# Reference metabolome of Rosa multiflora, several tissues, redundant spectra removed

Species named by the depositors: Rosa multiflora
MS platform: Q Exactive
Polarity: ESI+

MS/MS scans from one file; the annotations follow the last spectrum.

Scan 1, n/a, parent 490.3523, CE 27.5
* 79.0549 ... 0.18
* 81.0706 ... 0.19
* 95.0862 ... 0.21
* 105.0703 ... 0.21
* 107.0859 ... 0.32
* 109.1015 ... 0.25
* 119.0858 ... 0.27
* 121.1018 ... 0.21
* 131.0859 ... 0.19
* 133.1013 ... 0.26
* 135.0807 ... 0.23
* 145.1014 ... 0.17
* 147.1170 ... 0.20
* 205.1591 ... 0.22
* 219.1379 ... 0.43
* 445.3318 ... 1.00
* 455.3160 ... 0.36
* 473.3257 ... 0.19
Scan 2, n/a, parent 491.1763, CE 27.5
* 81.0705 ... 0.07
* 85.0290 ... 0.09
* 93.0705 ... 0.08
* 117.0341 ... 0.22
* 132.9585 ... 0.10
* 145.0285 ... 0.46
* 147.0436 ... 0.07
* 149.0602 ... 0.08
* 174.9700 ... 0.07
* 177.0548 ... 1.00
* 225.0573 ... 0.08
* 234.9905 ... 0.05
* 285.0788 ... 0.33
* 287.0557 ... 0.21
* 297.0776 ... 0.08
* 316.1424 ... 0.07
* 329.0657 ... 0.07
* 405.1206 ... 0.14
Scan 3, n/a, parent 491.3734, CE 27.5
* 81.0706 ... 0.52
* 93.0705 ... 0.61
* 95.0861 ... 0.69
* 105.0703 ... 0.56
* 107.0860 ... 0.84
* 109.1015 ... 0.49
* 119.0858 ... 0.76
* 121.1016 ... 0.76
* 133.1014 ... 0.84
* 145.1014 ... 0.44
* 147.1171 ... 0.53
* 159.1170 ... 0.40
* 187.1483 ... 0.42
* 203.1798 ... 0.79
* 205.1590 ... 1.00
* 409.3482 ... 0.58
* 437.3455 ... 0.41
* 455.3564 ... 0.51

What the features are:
1 (490.3523): The ion is C29H48NO5+. (p = 0.99).
Peak formulas, by exact mass: 79.0549 C6H7+ | 81.0706 C6H9+ | 95.0862 C7H11+ | 105.0703 C8H9+ | 107.0859 C8H11+ | 109.1015 C8H13+ | 119.0858 C9H11+ | 121.1018 C9H13+ | 131.0859 C10H11+ | 133.1013 C10H13+ | 135.0807 C9H11O+ | 145.1014 C11H13+ | 147.1170 C11H15+ | 205.1591 C14H21O+ | 219.1379 C14H19O2+ | 445.3318 C28H45O4+ (CH3NO lost) | 455.3160 C29H43O4+ (H2O + NH3 lost) | 473.3257 C29H45O5+ (NH3 lost)
2 (491.1763): The ion is C21H31O13+.
Peak formulas, by exact mass: 81.0705 C6H9+ | 85.0290 C4H5O2+ | 93.0705 C7H9+ | 117.0341 C8H5O+ | 145.0285 C9H5O2+ | 147.0436 C9H7O2+ | 149.0602 C9H9O2+ | 177.0548 C10H9O3+
3 (491.3734): Level 3: related to the [M+H-H2O]+ ion of Panaxatriol, CC1(C)CCCC(C)(C2CCC3(C)C2C(O)CC2C4(C)CCC(O)C(C)(C)C4C(O)CC23C)O1, with +O2 (+31.9898 Da). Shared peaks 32, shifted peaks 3. Ion formula C30H51O5+. Most simply two more oxygens, position undetermined. The formula is firmer than the structure.
Peak formulas, by exact mass: 81.0706 C6H9+ | 93.0705 C7H9+ | 95.0861 C7H11+ | 105.0703 C8H9+ | 107.0860 C8H11+ | 109.1015 C8H13+ | 119.0858 C9H11+ | 121.1016 C9H13+ | 133.1014 C10H13+ | 145.1014 C11H13+ | 147.1171 C11H15+ | 159.1170 C12H15+ | 187.1483 C14H19+ | 203.1798 C15H23+ | 205.1590 C14H21O+
